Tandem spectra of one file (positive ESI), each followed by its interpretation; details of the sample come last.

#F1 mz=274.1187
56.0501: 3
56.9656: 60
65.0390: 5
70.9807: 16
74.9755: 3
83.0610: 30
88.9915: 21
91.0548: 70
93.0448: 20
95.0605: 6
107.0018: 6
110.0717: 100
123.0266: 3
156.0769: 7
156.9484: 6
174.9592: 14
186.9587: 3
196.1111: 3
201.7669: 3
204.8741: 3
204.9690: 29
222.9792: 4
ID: Ion C14H16N3O3+, likely [M+H]+ of C14H15N3O3; structure open. (p = 0.98). Observed at 4.4 min.
Fragment ions: m/z 156.0769 C6H10N3O2+ (C8H6O lost); m/z 110.0717 C5H8N3+ (C9H8O3 lost); m/z 95.0605 C5H7N2+ (C9H9NO3 lost); m/z 93.0448 C5H5N2+ (C9H11NO3 lost); m/z 91.0548 C7H7+ (C7H9N3O3 lost); m/z 83.0610 C4H7N2+ (C10H9NO3 lost); m/z 65.0390 C5H5+

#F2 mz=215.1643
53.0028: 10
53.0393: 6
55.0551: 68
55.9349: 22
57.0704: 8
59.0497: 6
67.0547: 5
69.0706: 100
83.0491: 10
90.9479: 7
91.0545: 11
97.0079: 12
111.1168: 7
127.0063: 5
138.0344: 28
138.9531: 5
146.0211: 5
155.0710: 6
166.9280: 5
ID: Ion formula C12H23O3+; adduct and structure open. (p = 0.98). Observed at 4.0 min.
Fragment ions: m/z 111.1168 C8H15+ (C4H8O3 lost); m/z 91.0545 C7H7+ (C5H16O3 lost); m/z 83.0491 C5H7O+ (C7H16O2 lost); m/z 69.0706 C5H9+ (C7H14O3 lost); m/z 67.0547 C5H7+ (C7H16O3 lost); m/z 59.0497 C3H7O+ (C9H16O2 lost); m/z 57.0704 C4H9+ (C8H14O3 lost); m/z 55.0551 C4H7+ (C8H16O3 lost); m/z 53.0393 C4H5+ (C8H18O3 lost); m/z 53.0028 C3HO+ (C9H22O2 lost)

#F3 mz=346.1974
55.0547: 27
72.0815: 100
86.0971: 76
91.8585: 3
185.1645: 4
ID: Ion C15H28N3O6+, likely [M+H]+ of C15H27N3O6; structure open. (p = 0.98). Observed at 4.1 min.
Fragment ions: m/z 86.0971 C5H12N+; m/z 72.0815 C4H10N+; m/z 55.0547 C4H7+

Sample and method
Mass spectrometer: Thermo-Fisher Q-Orbitrap MS/MS
Study design: Non-targeted UHPLC-Q-Exactive screening of pyrrolizidine alkaloids in Chinese medicinal plants. Runs are plant extracts.
Preparation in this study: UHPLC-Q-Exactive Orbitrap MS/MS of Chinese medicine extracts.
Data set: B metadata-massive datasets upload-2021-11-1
